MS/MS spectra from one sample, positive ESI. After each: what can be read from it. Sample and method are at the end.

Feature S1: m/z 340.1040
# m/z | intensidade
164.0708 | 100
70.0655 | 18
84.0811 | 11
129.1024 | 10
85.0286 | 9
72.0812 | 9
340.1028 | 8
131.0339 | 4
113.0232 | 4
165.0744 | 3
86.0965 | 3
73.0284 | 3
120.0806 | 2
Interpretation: Ion C15H18NO8+, likely [M+H]+ of C15H17NO8; structure open. Class: Organooxygen compounds. Confidence 0.94. It comes off at 2.3 min.
Assigned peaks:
m/z 70.0655 C4H8N+
m/z 72.0812 C4H10N+
m/z 84.0811 C5H10N+
m/z 85.0286 C4H5O2+
m/z 131.0339 C5H7O4+
m/z 164.0708 C9H10NO2+ loss of C6H8O6
m/z 340.1028 C15H18NO8+ precursor
Structure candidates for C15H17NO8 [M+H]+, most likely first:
O=C1CCc2cc(OC3OC(C(=O)O)C(O)C(O)C3O)ccc2N1, p=29%
C=CC(=O)Nc1ccc(OC2OC(C(=O)O)C(O)C(O)C2O)cc1, p=4%
5-Hydroxy-6-methoxyindole glucuronide, COc1cc2[nH]ccc2cc1OC1OC(C(=O)O)C(O)C(O)C1O, p=4%
none of these, p=63%

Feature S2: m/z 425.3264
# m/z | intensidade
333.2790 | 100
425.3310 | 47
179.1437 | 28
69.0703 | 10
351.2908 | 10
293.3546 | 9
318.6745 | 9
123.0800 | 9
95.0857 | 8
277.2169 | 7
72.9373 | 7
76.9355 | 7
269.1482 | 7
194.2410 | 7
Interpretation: Ion C25H45O5+, likely [M+H]+ of C25H44O5; structure open. Class: Fatty Acyls. Confidence 0.94. It comes off at 8.0 min.
Assigned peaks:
m/z 69.0703 C5H9+
m/z 95.0857 C7H11+
m/z 123.0800 C8H11O+
m/z 179.1437 C12H19O+
m/z 277.2169 C18H29O2+ loss of C7H16O3
m/z 333.2790 C22H37O2+ loss of C3H8O3
m/z 351.2908 C22H39O3+ loss of C3H6O2
m/z 425.3310 C25H45O5+ precursor
Structure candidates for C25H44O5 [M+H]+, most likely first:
CCCCCc1oc(CCCCCCCCCCC(=O)OCC(O)CO)c(C)c1C (in silico), p=16%
CCCCCc1oc(CCCCCCCCCCC(=O)OC(CO)CO)c(C)c1C (in silico), p=5%
none of these, p=79%

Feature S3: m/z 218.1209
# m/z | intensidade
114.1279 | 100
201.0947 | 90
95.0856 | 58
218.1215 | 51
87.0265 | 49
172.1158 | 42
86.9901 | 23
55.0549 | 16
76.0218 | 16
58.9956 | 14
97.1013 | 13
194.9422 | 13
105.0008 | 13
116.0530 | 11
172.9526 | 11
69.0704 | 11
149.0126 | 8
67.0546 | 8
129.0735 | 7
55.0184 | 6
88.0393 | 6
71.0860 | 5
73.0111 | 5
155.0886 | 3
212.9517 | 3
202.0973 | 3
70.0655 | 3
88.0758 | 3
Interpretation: Ion C10H20NO2S+, likely [M+H]+ of C10H19NO2S; structure open. Class: Carboxylic acids and derivatives. Confidence 0.99. It comes off at 3.4 min.
Assigned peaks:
m/z 55.0184 C3H3O+ loss of C7H17NOS
m/z 55.0549 C4H7+ loss of C6H13NO2S
m/z 58.9956 C2H3S+ loss of C8H17NO2
m/z 67.0546 C5H7+ loss of C5H13NO2S
m/z 69.0704 C5H9+ loss of C5H11NO2S
m/z 71.0860 C5H11+ loss of C5H9NO2S
m/z 73.0111 C3H5S+ loss of C7H15NO2
m/z 76.0218 C2H6NS+ loss of C8H14O2
m/z 86.9901 C3H3OS+ loss of C7H17NO
m/z 87.0265 C4H7S+ loss of C6H13NO2
m/z 88.0393 C3H6NO2+ loss of C7H14S
m/z 95.0856 C7H11+ loss of C3H9NO2S
m/z 97.1013 C7H13+ loss of C3H7NO2S
m/z 105.0008 C3H5O2S+ loss of C7H15N
m/z 114.1279 C7H16N+ loss of C3H4O2S
m/z 116.0530 C5H10NS+ loss of C5H10O2
m/z 129.0735 C7H13S+ loss of C3H7NO2
m/z 172.1158 C9H18NS+ loss of CH2O2
m/z 201.0947 C10H17O2S+ loss of NH3
m/z 218.1215 C10H20NO2S+ precursor
Structure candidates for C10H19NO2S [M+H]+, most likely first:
2-hexyl-1,3-thiazolidine-4-carboxylic acid, CCCCCCC1NC(C(=O)O)CS1, p=38%
none of these, p=62%

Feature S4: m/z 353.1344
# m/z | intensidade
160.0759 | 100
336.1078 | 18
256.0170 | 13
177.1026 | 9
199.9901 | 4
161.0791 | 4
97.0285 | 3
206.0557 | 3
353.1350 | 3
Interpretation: The ion is C16H21N2O7+. Confidence 1.00. It comes off at 0.4 min.
Assigned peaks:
m/z 160.0759 C10H10NO+ loss of C6H11NO6
m/z 177.1026 C10H13N2O+ loss of C6H8O6
m/z 336.1078 C16H18NO7+ loss of NH3
m/z 353.1350 C16H21N2O7+ precursor

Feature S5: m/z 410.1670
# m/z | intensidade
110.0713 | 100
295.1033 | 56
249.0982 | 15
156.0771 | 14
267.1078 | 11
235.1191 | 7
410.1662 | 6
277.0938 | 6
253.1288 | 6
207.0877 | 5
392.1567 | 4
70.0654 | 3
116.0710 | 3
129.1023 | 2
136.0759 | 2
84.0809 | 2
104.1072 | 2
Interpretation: Ion C17H24N5O7+, likely [M+H]+ of C17H23N5O7; structure open. Class: Polypeptides. Confidence 1.00. It comes off at 0.4 min.
Assigned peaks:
m/z 110.0713 C5H8N3+
m/z 156.0771 C6H10N3O2+
m/z 207.0877 C9H11N4O2+
m/z 235.1191 C11H15N4O2+ loss of C6H9NO5
m/z 249.0982 C11H13N4O3+ loss of C6H11NO4
m/z 277.0938 C12H13N4O4+ loss of C5H11NO3
m/z 295.1033 C12H15N4O5+ loss of C5H9NO2
m/z 392.1567 C17H22N5O6+ loss of H2O
m/z 410.1662 C17H24N5O7+ precursor
Structure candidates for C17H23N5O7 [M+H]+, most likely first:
CC(=O)NC(CC(=O)O)C(=O)NC(Cc1cnc[nH]1)C(=O)N1CCCC1C(=O)O (in silico), p=22%
none of these, p=78%

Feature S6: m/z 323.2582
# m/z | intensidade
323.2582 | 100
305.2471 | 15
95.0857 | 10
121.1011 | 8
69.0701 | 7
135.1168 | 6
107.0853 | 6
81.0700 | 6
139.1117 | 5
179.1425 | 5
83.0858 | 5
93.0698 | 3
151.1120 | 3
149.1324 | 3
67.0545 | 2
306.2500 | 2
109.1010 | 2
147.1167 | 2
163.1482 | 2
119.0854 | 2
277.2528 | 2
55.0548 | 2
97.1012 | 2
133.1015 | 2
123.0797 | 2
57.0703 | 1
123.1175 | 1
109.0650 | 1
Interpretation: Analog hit: FA 18:3;O | [M+H]+ | delta +28.0313 | +C2H4. So [M+H]+ of C20H34O3. Most simply C2H4 more (chain two carbons longer, or two methyls), position undetermined. Treat the relationship as a lead only. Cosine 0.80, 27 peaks. It comes off at 7.9 min.
Assigned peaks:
m/z 55.0548 C4H7+
m/z 57.0703 C4H9+
m/z 67.0545 C5H7+
m/z 69.0701 C5H9+
m/z 81.0700 C6H9+
m/z 83.0858 C6H11+
m/z 93.0698 C7H9+
m/z 95.0857 C7H11+
m/z 97.1012 C7H13+
m/z 107.0853 C8H11+
m/z 109.0650 C7H9O+
m/z 109.1010 C8H13+
m/z 119.0854 C9H11+
m/z 121.1011 C9H13+
m/z 123.0797 C8H11O+
m/z 123.1175 C9H15+
m/z 133.1015 C10H13+ loss of C10H22O3
m/z 135.1168 C10H15+ loss of C10H20O3
m/z 139.1117 C9H15O+ loss of C11H20O2
m/z 147.1167 C11H15+ loss of C9H20O3
m/z 149.1324 C11H17+ loss of C9H18O3
m/z 151.1120 C10H15O+ loss of C10H20O2
m/z 163.1482 C12H19+ loss of C8H16O3
m/z 179.1425 C12H19O+ loss of C8H16O2
m/z 277.2528 C19H33O+ loss of CH2O2
m/z 305.2471 C20H33O2+ loss of H2O
m/z 323.2582 C20H35O3+ precursor

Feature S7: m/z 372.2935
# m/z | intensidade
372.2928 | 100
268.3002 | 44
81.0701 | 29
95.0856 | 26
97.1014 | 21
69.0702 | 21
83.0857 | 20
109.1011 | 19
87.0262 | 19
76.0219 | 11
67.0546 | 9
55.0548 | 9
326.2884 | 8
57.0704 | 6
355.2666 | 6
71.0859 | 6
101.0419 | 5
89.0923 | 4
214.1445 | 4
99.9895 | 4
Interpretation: Ion C21H42NO2S+, likely [M+H]+ of C21H41NO2S; structure open. Class: Carboxylic acids and derivatives. Confidence 0.89. It comes off at 8.1 min.
Assigned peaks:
m/z 55.0548 C4H7+
m/z 57.0704 C4H9+
m/z 67.0546 C5H7+
m/z 69.0702 C5H9+
m/z 71.0859 C5H11+
m/z 76.0219 C2H6NS+
m/z 81.0701 C6H9+
m/z 83.0857 C6H11+
m/z 87.0262 C4H7S+
m/z 95.0856 C7H11+
m/z 97.1014 C7H13+
m/z 101.0419 C5H9S+
m/z 109.1011 C8H13+
m/z 268.3002 C18H38N+ loss of C3H4O2S
m/z 326.2884 C20H40NS+ loss of CH2O2
m/z 355.2666 C21H39O2S+ loss of NH3
m/z 372.2928 C21H42NO2S+ precursor
Structure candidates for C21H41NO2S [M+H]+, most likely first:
CCCCCCCCCCCCCCCCCC1NC(C(=O)O)CS1 (in silico), p=20%
none of these, p=80%

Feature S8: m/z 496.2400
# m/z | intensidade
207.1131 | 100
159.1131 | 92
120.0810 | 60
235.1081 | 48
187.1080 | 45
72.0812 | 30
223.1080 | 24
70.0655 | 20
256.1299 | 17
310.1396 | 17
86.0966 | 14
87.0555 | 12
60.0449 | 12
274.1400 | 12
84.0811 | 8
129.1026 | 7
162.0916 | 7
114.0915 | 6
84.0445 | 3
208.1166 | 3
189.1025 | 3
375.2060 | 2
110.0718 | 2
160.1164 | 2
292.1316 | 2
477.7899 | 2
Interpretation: Ion C22H34N5O8+, likely [M+H]+ of C22H33N5O8; structure open. Class: Polypeptides. Confidence 0.99. It comes off at 2.9 min.
Assigned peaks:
m/z 60.0449 C2H6NO+
m/z 70.0655 C4H8N+
m/z 72.0812 C4H10N+
m/z 84.0811 C5H10N+
m/z 86.0966 C5H12N+
m/z 87.0555 C3H7N2O+
m/z 114.0915 C6H12NO+
m/z 120.0810 C8H10N+
m/z 129.1026 C6H13N2O+
m/z 159.1131 C7H15N2O2+
m/z 162.0916 C10H12NO+
m/z 187.1080 C8H15N2O3+
m/z 207.1131 C11H15N2O2+
m/z 223.1080 C11H15N2O3+
m/z 235.1081 C12H15N2O3+
m/z 256.1299 C11H18N3O4+
m/z 274.1400 C11H20N3O5+
m/z 310.1396 C14H20N3O5+ loss of C8H14N2O3
Structure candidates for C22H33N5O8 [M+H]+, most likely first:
CC(C)C(NC(=O)C(N)CO)C(=O)NC(CO)C(=O)NC(Cc1ccccc1)C(=O)NCC(=O)O (in silico), p=22%
none of these, p=78%

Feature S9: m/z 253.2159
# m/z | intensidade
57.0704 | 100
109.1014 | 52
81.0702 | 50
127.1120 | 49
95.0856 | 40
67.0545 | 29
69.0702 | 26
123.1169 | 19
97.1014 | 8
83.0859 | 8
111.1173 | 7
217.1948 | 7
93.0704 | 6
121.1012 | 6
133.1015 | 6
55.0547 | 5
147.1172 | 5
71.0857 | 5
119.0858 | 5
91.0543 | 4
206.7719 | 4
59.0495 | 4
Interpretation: The ion is C16H29O2+. Class: Fatty Acyls. Confidence 1.00. It comes off at 7.4 min.
Assigned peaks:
m/z 55.0547 C4H7+ loss of C12H22O2
m/z 57.0704 C4H9+ loss of C12H20O2
m/z 67.0545 C5H7+ loss of C11H22O2
m/z 69.0702 C5H9+ loss of C11H20O2
m/z 71.0857 C5H11+ loss of C11H18O2
m/z 81.0702 C6H9+ loss of C10H20O2
m/z 83.0859 C6H11+ loss of C10H18O2
m/z 93.0704 C7H9+ loss of C9H20O2
m/z 95.0856 C7H11+ loss of C9H18O2
m/z 97.1014 C7H13+ loss of C9H16O2
m/z 109.1014 C8H13+ loss of C8H16O2
m/z 111.1173 C8H15+ loss of C8H14O2
m/z 119.0858 C9H11+ loss of C7H18O2
m/z 121.1012 C9H13+ loss of C7H16O2
m/z 123.1169 C9H15+ loss of C7H14O2
m/z 127.1120 C8H15O+ loss of C8H14O
m/z 133.1015 C10H13+ loss of C6H16O2
m/z 217.1948 C16H25+ loss of 2 H2O

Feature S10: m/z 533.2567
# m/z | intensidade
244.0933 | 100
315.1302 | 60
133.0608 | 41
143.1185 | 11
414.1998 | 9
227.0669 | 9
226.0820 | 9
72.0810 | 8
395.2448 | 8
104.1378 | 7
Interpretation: Ion C21H37N6O10+, likely [M+H]+ of C21H36N6O10; structure open. Class: Carboxylic acids and derivatives. Confidence 0.99. It comes off at 0.6 min.
Assigned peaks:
m/z 72.0810 C4H10N+
m/z 133.0608 C4H9N2O3+
m/z 143.1185 C7H15N2O+
m/z 226.0820 C9H12N3O4+
m/z 244.0933 C9H14N3O5+
m/z 414.1998 C17H28N5O7+ loss of C4H9NO3
Structure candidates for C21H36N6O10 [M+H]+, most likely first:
CC(NC(=O)C(CCC(N)=O)NC(=O)C(N)CC(=O)O)C(=O)NC(C(=O)NC(C(=O)O)C(C)O)C(C)C (in silico), p=14%
none of these, p=86%

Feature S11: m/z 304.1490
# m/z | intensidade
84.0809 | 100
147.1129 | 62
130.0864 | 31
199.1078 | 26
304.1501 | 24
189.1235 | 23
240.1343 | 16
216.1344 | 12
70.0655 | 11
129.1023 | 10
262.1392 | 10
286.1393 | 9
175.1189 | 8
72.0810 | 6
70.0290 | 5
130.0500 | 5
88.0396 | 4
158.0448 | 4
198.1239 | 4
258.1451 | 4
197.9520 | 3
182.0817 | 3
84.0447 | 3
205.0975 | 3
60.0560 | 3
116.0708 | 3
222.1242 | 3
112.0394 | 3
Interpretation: Ion C12H22N3O6+, likely [M+H]+ of C12H21N3O6; structure open. Confidence 0.72. It comes off at 0.3 min.
Assigned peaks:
m/z 70.0290 C3H4NO+
m/z 70.0655 C4H8N+
m/z 72.0810 C4H10N+
m/z 84.0809 C5H10N+
m/z 88.0396 C3H6NO2+
m/z 129.1023 C6H13N2O+ loss of C6H9NO5
m/z 130.0500 C5H8NO3+ loss of C7H14N2O3
m/z 130.0864 C6H12NO2+ loss of C6H10N2O4
m/z 147.1129 C6H15N2O2+ loss of C6H7NO4
m/z 189.1235 C8H17N2O3+ loss of C4H5NO3
m/z 199.1078 C9H15N2O3+ loss of C3H7NO3
m/z 216.1344 C9H18N3O3+ loss of C3H4O3
m/z 240.1343 C11H18N3O3+ loss of CH2O2 + H2O
m/z 262.1392 C10H20N3O5+ loss of C2H2O
m/z 286.1393 C12H20N3O5+ loss of H2O
m/z 304.1501 C12H22N3O6+ precursor

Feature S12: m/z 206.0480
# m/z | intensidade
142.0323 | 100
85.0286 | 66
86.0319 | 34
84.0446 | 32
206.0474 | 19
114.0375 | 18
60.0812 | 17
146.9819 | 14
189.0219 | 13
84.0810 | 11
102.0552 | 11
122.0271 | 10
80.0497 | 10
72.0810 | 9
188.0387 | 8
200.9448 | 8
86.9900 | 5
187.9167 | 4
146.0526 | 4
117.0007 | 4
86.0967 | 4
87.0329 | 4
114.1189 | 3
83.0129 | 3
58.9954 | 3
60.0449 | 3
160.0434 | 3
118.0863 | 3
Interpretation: The ion is C7H12NO4S+. Class: Carboxylic acids and derivatives. Confidence 0.99. It comes off at 0.4 min.
Assigned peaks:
m/z 60.0812 C3H10N+ loss of C4H2O4S
m/z 72.0810 C4H10N+ loss of C3H2O4S
m/z 80.0497 C5H6N+ loss of C2H6O4S
m/z 84.0446 C4H6NO+ loss of C3H6O3S
m/z 84.0810 C5H10N+ loss of C2H2O4S
m/z 85.0286 C4H5O2+ loss of C3H7NO2S
m/z 86.9900 C3H3OS+ loss of C4H9NO3
m/z 102.0552 C4H8NO2+ loss of C3H4O2S
m/z 114.0375 C5H8NS+ loss of C2H4O4
m/z 122.0271 C3H8NO2S+ loss of C4H4O2
m/z 142.0323 C6H8NOS+ loss of CH2O2 + H2O
m/z 188.0387 C7H10NO3S+ loss of H2O
m/z 189.0219 C7H9O4S+ loss of NH3
m/z 206.0474 C7H12NO4S+ precursor
Structure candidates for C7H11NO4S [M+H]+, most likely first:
4-[[(1R)-1-carboxy-2-sulfanylethyl]amino]but-2-enoic acid, O=C(O)C=CCNC(CS)C(=O)O, p=19%
O=C(O)CCC1NC(C(=O)O)CS1 (in silico), p=8%
4-[(2R)-2-amino-2-carboxyethyl]sulfanylbut-2-enoic acid, NC(CSCC=CC(=O)O)C(=O)O, p=4%
NC(CSC1COC(=O)C1)C(=O)O (in silico), p=3%
none of these, p=66%

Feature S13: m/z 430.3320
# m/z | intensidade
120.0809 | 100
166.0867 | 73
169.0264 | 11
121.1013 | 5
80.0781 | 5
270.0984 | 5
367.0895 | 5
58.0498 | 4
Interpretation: Ion C27H44NO3+, likely [M+H]+ of C27H43NO3; structure open. Class: Carboxylic acids and derivatives. Confidence 0.98. It comes off at 8.2 min.
Assigned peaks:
m/z 120.0809 C8H10N+
m/z 121.1013 C9H13+
m/z 166.0867 C9H12NO2+

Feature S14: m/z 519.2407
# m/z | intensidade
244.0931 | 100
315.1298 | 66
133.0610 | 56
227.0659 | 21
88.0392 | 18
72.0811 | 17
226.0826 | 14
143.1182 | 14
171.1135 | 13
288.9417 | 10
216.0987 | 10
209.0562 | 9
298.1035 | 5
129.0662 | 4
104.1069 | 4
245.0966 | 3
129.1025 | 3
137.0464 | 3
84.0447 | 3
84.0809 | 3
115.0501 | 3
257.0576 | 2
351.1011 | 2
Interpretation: Ion C20H35N6O10+, likely [M+H]+ of C20H34N6O10; structure open. Class: Carboxylic acids and derivatives. Confidence 0.99. It comes off at 0.4 min.
Assigned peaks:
m/z 72.0811 C4H10N+
m/z 88.0392 C3H6NO2+
m/z 129.0662 C5H9N2O2+
m/z 133.0610 C4H9N2O3+
m/z 143.1182 C7H15N2O+
m/z 171.1135 C8H15N2O2+
m/z 209.0562 C9H9N2O4+
m/z 216.0987 C8H14N3O4+
m/z 226.0826 C9H12N3O4+
m/z 227.0659 C9H11N2O5+
m/z 244.0931 C9H14N3O5+
m/z 298.1035 C12H16N3O6+
Structure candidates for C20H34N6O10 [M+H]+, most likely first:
CC(NC(=O)C(CCC(N)=O)NC(=O)C(N)CC(=O)O)C(=O)NC(C(=O)NC(CO)C(=O)O)C(C)C (in silico), p=20%
none of these, p=80%

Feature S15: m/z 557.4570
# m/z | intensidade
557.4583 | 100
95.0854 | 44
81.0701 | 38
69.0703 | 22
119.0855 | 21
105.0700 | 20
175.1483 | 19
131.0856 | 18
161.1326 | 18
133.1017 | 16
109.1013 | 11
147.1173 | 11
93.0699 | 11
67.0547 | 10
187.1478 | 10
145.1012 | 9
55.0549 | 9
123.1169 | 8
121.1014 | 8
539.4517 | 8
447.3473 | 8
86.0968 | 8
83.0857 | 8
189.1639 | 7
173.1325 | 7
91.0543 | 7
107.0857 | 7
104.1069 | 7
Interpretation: Formula only (level 4): ion C36H61O4+; adduct uncertain. It comes off at 6.3 min.
Assigned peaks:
m/z 55.0549 C4H7+
m/z 67.0547 C5H7+
m/z 69.0703 C5H9+
m/z 81.0701 C6H9+
m/z 83.0857 C6H11+
m/z 91.0543 C7H7+
m/z 93.0699 C7H9+
m/z 95.0854 C7H11+
m/z 105.0700 C8H9+
m/z 107.0857 C8H11+
m/z 109.1013 C8H13+
m/z 119.0855 C9H11+
m/z 121.1014 C9H13+
m/z 123.1169 C9H15+
m/z 131.0856 C10H11+
m/z 133.1017 C10H13+
m/z 145.1012 C11H13+
m/z 147.1173 C11H15+
m/z 161.1326 C12H17+
m/z 173.1325 C13H17+
m/z 175.1483 C13H19+
m/z 187.1478 C14H19+
m/z 189.1639 C14H21+
m/z 447.3473 C28H47O4+ loss of C8H14
m/z 557.4583 C36H61O4+ precursor

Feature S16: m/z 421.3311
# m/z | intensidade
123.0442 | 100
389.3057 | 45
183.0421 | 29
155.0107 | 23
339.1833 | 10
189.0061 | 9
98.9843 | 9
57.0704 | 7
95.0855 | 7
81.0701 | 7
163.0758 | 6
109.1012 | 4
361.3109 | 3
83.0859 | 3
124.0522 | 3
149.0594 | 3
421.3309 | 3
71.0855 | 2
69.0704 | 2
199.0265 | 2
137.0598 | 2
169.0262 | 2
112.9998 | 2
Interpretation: Ion C26H45O4+, likely [M+H]+ of C26H44O4; structure open. Confidence 0.93. It comes off at 8.3 min.
Assigned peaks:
m/z 57.0704 C4H9+
m/z 81.0701 C6H9+
m/z 95.0855 C7H11+
m/z 123.0442 C7H7O2+
m/z 163.0758 C10H11O2+
m/z 389.3057 C25H41O3+ loss of CH4O
m/z 421.3309 C26H45O4+ precursor

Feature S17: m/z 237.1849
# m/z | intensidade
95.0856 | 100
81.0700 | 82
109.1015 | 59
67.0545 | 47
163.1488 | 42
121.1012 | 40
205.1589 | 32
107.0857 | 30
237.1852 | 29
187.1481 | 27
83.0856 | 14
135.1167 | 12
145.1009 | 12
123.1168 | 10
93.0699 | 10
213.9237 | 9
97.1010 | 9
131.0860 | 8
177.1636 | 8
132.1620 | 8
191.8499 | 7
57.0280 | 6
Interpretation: The ion is C15H25O2+. Confidence 1.00. It comes off at 8.4 min.
Assigned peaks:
m/z 67.0545 C5H7+ loss of C10H18O2
m/z 81.0700 C6H9+ loss of C9H16O2
m/z 83.0856 C6H11+ loss of C9H14O2
m/z 93.0699 C7H9+ loss of C8H16O2
m/z 95.0856 C7H11+ loss of C8H14O2
m/z 97.1010 C7H13+ loss of C8H12O2
m/z 107.0857 C8H11+ loss of C7H14O2
m/z 109.1015 C8H13+ loss of C7H12O2
m/z 121.1012 C9H13+ loss of C6H12O2
m/z 123.1168 C9H15+ loss of C6H10O2
m/z 135.1167 C10H15+ loss of C5H10O2
m/z 163.1488 C12H19+ loss of C3H6O2
m/z 177.1636 C13H21+ loss of C2H4O2
m/z 187.1481 C14H19+ loss of CH6O2
m/z 205.1589 C14H21O+ loss of CH4O
m/z 237.1852 C15H25O2+ precursor

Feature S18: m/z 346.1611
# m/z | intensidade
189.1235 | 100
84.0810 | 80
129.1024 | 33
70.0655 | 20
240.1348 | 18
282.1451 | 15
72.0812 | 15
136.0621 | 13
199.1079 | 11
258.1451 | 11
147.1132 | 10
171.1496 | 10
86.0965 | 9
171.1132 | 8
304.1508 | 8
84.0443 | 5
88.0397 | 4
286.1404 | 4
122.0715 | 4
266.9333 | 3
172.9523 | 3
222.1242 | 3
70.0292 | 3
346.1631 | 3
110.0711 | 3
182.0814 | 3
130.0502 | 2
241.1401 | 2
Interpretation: Ion C14H24N3O7+, likely [M+H]+ of C14H23N3O7; structure open. Confidence 0.99. It comes off at 0.5 min.
Assigned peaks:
m/z 70.0655 C4H8N+
m/z 72.0812 C4H10N+
m/z 84.0443 C4H6NO+
m/z 84.0810 C5H10N+
m/z 86.0965 C5H12N+
m/z 88.0397 C3H6NO2+
m/z 129.1024 C6H13N2O+
m/z 147.1132 C6H15N2O2+ loss of C8H9NO5
m/z 171.1132 C8H15N2O2+ loss of C6H9NO5
m/z 171.1496 C9H19N2O+ loss of C5H5NO6
m/z 189.1235 C8H17N2O3+ loss of C6H7NO4
m/z 199.1079 C9H15N2O3+ loss of C5H9NO4
m/z 240.1348 C11H18N3O3+ loss of C3H6O4
m/z 258.1451 C11H20N3O4+ loss of C3H4O3
m/z 282.1451 C13H20N3O4+ loss of CH2O2 + H2O
m/z 286.1404 C12H20N3O5+ loss of C2H4O2
m/z 304.1508 C12H22N3O6+ loss of C2H2O
m/z 346.1631 C14H24N3O7+ precursor
Structure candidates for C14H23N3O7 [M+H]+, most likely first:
CC(=O)NCCCCC(NC(=O)C(CC(=O)O)NC(C)=O)C(=O)O (in silico), p=11%
CC(=O)NC(CCCCNC(=O)CC(NC(C)=O)C(=O)O)C(=O)O (in silico), p=3%
none of these, p=86%

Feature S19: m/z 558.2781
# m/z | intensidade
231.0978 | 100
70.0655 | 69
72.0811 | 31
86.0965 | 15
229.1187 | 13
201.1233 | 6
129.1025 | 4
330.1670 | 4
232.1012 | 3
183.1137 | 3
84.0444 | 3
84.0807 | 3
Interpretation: Ion C24H40N5O10+, likely [M+H]+ of C24H39N5O10; structure open. Confidence 0.99. It comes off at 2.4 min.
Assigned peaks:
m/z 70.0655 C4H8N+
m/z 72.0811 C4H10N+
m/z 86.0965 C5H12N+
m/z 129.1025 C6H13N2O+
m/z 201.1233 C9H17N2O3+
m/z 229.1187 C10H17N2O4+
m/z 231.0978 C9H15N2O5+
m/z 330.1670 C14H24N3O6+

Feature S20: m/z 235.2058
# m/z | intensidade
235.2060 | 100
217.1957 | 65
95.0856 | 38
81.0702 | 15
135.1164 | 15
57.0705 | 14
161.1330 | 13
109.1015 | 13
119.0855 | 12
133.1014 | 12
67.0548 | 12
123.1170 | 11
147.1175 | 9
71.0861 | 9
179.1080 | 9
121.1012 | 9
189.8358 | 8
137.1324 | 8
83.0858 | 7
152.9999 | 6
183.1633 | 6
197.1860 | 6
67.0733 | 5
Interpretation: The ion is C16H27O+. Confidence 0.99. It comes off at 8.3 min.
Assigned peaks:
m/z 57.0705 C4H9+ loss of C12H18O
m/z 67.0548 C5H7+ loss of C11H20O
m/z 71.0861 C5H11+ loss of C11H16O
m/z 81.0702 C6H9+ loss of C10H18O
m/z 83.0858 C6H11+ loss of C10H16O
m/z 95.0856 C7H11+ loss of C9H16O
m/z 109.1015 C8H13+ loss of C8H14O
m/z 119.0855 C9H11+ loss of C7H16O
m/z 121.1012 C9H13+ loss of C7H14O
m/z 123.1170 C9H15+ loss of C7H12O
m/z 133.1014 C10H13+ loss of C6H14O
m/z 135.1164 C10H15+ loss of C6H12O
m/z 137.1324 C10H17+ loss of C6H10O
m/z 147.1175 C11H15+ loss of C5H12O
m/z 161.1330 C12H17+ loss of C4H10O
m/z 217.1957 C16H25+ loss of H2O
m/z 235.2060 C16H27O+ precursor

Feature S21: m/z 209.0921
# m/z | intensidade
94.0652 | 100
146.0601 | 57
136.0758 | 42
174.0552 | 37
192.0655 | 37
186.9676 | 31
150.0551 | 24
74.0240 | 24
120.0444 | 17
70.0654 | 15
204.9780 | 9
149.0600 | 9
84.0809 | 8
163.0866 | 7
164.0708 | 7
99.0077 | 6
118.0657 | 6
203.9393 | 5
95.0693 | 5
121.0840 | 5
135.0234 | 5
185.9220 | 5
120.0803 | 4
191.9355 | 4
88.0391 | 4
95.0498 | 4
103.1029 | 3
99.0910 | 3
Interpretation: C10H12N2O3, seen as [M+H]+. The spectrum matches Kynurenine, Nc1ccccc1C(=O)CC(N)C(=O)O (MSI level 2). Class: Organic oxygen compounds > Organooxygen compounds. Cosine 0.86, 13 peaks. It comes off at 0.5 min.
Assigned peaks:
m/z 74.0240 C2H4NO2+ loss of C8H9NO
m/z 88.0391 C3H6NO2+ loss of C7H7NO
m/z 94.0652 C6H8N+ loss of C4H5NO3
m/z 99.0077 C4H3O3+ loss of C6H10N2
m/z 118.0657 C8H8N+ loss of C2H5NO3
m/z 120.0444 C7H6NO+ loss of C3H7NO2
m/z 136.0758 C8H10NO+ loss of C2H3NO2
m/z 146.0601 C9H8NO+ loss of CH5NO2
m/z 150.0551 C8H8NO2+ loss of C2H5NO
m/z 163.0866 C9H11N2O+ loss of CH2O2
m/z 164.0708 C9H10NO2+ loss of CH3NO
m/z 174.0552 C10H8NO2+ loss of H2O + NH3
m/z 192.0655 C10H10NO3+ loss of NH3

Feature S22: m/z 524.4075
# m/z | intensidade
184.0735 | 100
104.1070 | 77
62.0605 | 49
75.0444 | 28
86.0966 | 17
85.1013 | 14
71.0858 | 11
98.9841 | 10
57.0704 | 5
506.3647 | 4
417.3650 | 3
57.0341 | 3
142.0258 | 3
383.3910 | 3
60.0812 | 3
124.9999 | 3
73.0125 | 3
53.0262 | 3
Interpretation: Ion C27H59NO6P+, likely [M+H]+ of C27H58NO6P; structure open. Class: Glycerophospholipids. Confidence 0.97. It comes off at 8.4 min.
Assigned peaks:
m/z 57.0704 C4H9+
m/z 62.0605 C2H8NO+
m/z 71.0858 C5H11+
m/z 75.0444 C3H7O2+
m/z 85.1013 C6H13+
m/z 86.0966 C5H12N+
m/z 98.9841 H4O4P+
m/z 104.1070 C5H14NO+
m/z 184.0735 C5H15NO4P+

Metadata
Source: Mus musculus
Mass spectrometer: Q Exactive
Preparation in this study: Tissue extracted with methanol-water (1:1), sulfadimethoxine internal standard; reverse phase C18 LC-MS/MS on Q Exactive, positive electrospray.
Method: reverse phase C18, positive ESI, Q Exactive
Extract: methanol-water (1:1)
Project: ABX 3D Mouse Plates 1-16
Repository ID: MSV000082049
